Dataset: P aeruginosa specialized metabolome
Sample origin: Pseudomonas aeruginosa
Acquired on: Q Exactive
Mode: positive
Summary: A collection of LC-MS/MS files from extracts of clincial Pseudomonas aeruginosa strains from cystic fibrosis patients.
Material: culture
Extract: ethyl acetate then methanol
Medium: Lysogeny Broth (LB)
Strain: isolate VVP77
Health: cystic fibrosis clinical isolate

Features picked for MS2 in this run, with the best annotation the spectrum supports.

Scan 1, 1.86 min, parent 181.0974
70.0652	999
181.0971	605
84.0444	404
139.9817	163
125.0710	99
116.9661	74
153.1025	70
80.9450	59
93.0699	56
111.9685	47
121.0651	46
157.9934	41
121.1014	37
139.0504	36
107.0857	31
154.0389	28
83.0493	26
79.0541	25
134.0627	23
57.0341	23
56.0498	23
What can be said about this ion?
The ion is C9H13N2O2+. Possibly formed in the source. Confidence 1.00.

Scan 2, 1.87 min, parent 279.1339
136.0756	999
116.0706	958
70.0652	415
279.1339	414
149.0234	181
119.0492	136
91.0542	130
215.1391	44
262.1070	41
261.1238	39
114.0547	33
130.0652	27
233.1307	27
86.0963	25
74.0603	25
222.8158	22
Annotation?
C14H18N2O4, seen as [M+H]+. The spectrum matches tyrosyl-proline, NC(Cc1ccc(O)cc1)C(=O)N1CCCC1C(=O)O (MSI level 2). Compound class: Carboxylic acids and derivatives.

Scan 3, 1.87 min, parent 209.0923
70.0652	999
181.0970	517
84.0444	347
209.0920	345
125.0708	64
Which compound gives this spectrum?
The ion is C10H13N2O3+. Likely class: Carboxylic acids and derivatives. Confidence 1.00.
Candidates, with the chance of each: 1,7-diazatricyclo[7.3.0.03,7]dodecane-2,6,8-trione, O=C1C2CCC(=O)N2C(=O)C2CCCN12 as [M+H]+, p=21%; Cyclo(Pro-Glu), O=C(O)CCC1NC(=O)C2CCCN2C1=O as [M+H-H2O]+, p=10%; PyroGlu-Pro, O=C1CCC(C(=O)N2CCCC2C(=O)O)N1 as [M+H-H2O]+, p=6%; none of these, p=63%

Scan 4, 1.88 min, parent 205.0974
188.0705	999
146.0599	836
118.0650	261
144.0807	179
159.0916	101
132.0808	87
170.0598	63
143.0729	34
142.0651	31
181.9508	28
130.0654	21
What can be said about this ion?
C11H12N2O2, seen as [M+H]+. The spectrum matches Tryptophan, NC(Cc1c[nH]c2ccccc12)C(=O)O (MSI level 2). The spectrum does not separate it from O=C(O)CNCc1c[nH]c2ccccc12. Belongs to Organoheterocyclic compounds / Indoles and derivatives.

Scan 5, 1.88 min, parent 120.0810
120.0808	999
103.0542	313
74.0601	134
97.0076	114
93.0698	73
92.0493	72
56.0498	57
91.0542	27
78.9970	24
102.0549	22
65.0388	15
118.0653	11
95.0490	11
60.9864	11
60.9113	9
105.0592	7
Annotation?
The ion is C8H10N+. Confidence 1.00.

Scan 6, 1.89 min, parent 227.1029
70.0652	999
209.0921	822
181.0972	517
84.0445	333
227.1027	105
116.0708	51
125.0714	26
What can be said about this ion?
The ion is C10H15N2O4+. Likely class: Carboxylic acids and derivatives. Confidence 1.00.

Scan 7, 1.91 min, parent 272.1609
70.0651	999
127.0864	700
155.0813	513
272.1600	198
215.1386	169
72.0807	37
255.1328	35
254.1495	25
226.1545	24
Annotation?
The ion is C12H22N3O4+. Likely class: Polypeptides. Confidence 1.00.

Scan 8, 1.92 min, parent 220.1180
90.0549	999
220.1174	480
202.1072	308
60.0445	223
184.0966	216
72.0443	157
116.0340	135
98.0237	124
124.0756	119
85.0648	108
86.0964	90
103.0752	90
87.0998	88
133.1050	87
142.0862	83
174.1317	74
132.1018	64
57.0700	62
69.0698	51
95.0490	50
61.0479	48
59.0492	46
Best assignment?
C9H17NO5, seen as [M+H]+. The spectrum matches pantothenic acid, OCC(C)(C)C(O)C(=O)NCCC(=O)O (MSI level 2). (Organic oxygen compounds / Organooxygen compounds)
